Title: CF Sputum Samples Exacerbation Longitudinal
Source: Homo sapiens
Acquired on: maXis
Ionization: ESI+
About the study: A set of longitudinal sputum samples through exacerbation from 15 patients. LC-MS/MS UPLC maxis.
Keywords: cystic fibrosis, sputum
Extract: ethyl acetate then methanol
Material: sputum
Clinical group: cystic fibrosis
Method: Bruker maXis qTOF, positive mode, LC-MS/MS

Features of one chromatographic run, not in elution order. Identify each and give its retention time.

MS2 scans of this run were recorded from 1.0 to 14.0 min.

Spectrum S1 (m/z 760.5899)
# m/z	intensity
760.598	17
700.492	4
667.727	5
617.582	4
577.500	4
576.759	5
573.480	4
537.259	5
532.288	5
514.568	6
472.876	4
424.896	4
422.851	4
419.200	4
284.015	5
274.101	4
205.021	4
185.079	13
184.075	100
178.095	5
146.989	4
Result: Lipid PC 34:1 (C42H82NO8P, [M+H]+); chains and positions are not fixed. (p = 1.00). Elutes at 411 s.

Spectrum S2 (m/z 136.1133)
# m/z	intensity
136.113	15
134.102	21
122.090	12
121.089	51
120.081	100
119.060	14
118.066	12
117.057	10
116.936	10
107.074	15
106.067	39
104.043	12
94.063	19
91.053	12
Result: Ion formula C9H14N+; adduct and structure open. Likely class: Pyridines and derivatives. (p = 1.00). Elutes at 512 s.

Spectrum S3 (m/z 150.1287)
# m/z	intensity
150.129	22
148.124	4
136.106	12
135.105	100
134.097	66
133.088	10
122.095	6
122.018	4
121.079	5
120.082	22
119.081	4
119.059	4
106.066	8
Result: Ion formula C10H16N+; adduct and structure open. Likely class: Pyridines and derivatives. (p = 1.00). Elutes at 323 s.

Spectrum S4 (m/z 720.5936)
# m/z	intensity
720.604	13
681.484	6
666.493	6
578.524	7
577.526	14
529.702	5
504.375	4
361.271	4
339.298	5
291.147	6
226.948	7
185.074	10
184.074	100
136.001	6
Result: Ion formula C40H83NO7P+; adduct and structure open. Likely class: Glycerophospholipids. (p = 0.93). Elutes at 509 s.

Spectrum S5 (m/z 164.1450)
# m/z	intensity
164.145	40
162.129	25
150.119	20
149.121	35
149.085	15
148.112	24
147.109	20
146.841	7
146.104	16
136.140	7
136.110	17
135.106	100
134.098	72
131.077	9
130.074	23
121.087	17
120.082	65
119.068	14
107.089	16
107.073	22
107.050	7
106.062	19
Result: Ion C11H18N+, likely [M+H]+ of C11H17N; structure open. (p = 0.94). Elutes at 559 s.

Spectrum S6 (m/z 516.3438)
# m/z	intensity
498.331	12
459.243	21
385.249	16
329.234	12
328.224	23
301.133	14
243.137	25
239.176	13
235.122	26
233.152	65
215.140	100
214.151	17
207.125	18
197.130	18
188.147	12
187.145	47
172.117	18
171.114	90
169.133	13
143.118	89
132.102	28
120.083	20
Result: Ion C24H46N5O7+, likely [M+H]+ of C24H45N5O7; structure open. Likely class: Carboxylic acids and derivatives. (p = 0.93). Elutes at 226 s.
